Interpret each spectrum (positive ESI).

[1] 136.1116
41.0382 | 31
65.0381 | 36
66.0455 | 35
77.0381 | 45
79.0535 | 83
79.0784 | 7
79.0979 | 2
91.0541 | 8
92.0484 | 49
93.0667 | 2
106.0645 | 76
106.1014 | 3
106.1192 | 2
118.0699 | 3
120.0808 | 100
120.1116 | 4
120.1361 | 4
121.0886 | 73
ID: Composition C9H14N+; not identified further. tR 17.7 min.
Peak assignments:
41.0382 C3H5+ loss of C6H9N
65.0381 C5H5+ loss of C4H9N
77.0381 C6H5+ loss of C3H9N
79.0535 C6H7+ loss of C3H7N
91.0541 C7H7+ loss of C2H7N
92.0484 C6H6N+ loss of C3H8
106.0645 C7H8N+ loss of C2H6
120.0808 C8H10N+ loss of CH4
121.0886 C8H11N+•

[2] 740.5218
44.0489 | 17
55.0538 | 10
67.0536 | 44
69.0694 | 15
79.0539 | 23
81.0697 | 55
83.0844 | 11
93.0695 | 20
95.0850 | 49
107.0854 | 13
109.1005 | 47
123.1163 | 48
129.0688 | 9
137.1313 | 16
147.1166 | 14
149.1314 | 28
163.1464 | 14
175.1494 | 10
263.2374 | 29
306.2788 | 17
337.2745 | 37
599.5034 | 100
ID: PE 36:4, C41H74NO8P, [M+H]+; phosphatidylethanolamine by its class-specific fragments. tR 14.9 min.
Peak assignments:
44.0489 C2H6N+
55.0538 C4H7+
67.0536 C5H7+
69.0694 C5H9+
79.0539 C6H7+
81.0697 C6H9+
83.0844 C6H11+
93.0695 C7H9+
95.0850 C7H11+
107.0854 C8H11+
109.1005 C8H13+
123.1163 C9H15+
129.0688 C10H9+
137.1313 C10H17+
147.1166 C11H15+
149.1314 C11H17+
263.2374 C18H31O+
306.2788 C20H36NO+
599.5034 C39H67O4+

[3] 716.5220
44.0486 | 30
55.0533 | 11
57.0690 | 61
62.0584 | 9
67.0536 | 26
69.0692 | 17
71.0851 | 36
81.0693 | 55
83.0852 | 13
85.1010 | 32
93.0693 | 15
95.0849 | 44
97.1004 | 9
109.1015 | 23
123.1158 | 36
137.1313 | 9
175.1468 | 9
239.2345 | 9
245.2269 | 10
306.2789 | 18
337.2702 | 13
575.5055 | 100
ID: [M+H]+ of PE 34:2, C39H74NO8P (rule-based lipid annotation). Only the total of carbons and double bonds is known. tR 15.1 min.
Peak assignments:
44.0486 C2H6N+
55.0533 C4H7+
57.0690 C4H9+
67.0536 C5H7+
69.0692 C5H9+
71.0851 C5H11+
81.0693 C6H9+
83.0852 C6H11+
85.1010 C6H13+
93.0693 C7H9+
95.0849 C7H11+
97.1004 C7H13+
109.1015 C8H13+
123.1158 C9H15+
137.1313 C10H17+
175.1468 C13H19+
306.2789 C20H36NO+

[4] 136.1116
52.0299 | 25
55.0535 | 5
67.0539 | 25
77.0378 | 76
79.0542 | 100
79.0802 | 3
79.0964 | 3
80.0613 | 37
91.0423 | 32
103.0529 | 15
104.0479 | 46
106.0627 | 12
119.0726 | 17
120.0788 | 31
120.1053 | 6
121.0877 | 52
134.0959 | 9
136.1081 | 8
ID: Composition C9H14N+; not identified further. tR 17.3 min.
Peak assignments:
55.0535 C4H7+ loss of C5H7N
67.0539 C5H7+ loss of C4H7N
77.0378 C6H5+ loss of C3H9N
79.0542 C6H7+ loss of C3H7N
121.0877 C8H11N+•

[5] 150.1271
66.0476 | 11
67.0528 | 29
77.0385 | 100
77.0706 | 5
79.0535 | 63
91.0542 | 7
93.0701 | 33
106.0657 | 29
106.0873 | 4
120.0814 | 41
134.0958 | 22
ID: Composition C10H16N+; not identified further. tR 17.7 min.
Peak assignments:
77.0385 C6H5+ loss of C4H11N
79.0535 C6H7+ loss of C4H9N
91.0542 C7H7+ loss of C3H9N
93.0701 C7H9+ loss of C3H7N
106.0657 C7H8N+ loss of C3H8
120.0814 C8H10N+ loss of C2H6
134.0958 C9H12N+ loss of CH4

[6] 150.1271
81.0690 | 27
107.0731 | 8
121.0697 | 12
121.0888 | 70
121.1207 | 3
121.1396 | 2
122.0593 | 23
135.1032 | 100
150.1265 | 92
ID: Composition C10H16N+; not identified further. tR 18.5 min.
Peak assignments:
81.0690 C6H9+ loss of C4H7N
121.0888 C8H11N+•
135.1032 C9H13N+•
150.1265 precursor

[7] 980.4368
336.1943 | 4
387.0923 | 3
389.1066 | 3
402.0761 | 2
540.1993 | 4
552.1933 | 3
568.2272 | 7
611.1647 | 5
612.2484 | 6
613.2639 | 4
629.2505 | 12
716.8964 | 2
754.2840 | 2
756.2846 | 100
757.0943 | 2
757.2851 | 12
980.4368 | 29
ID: No confident match or formula. tR 16.5 min.

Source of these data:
Organism: Aspergillus section Flavi
Acquired on: Agilent Quadrupole Time-of-Flight LC/MS
Study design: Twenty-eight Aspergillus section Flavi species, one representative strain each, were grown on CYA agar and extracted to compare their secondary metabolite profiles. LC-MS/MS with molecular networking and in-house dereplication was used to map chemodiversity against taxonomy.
This injection: material: agar culture plugs; time: 7 days; medium: Czapek yeast agar (CYA); extract: isopropanol:ethyl acetate (1:3) with 1% formic acid
Project: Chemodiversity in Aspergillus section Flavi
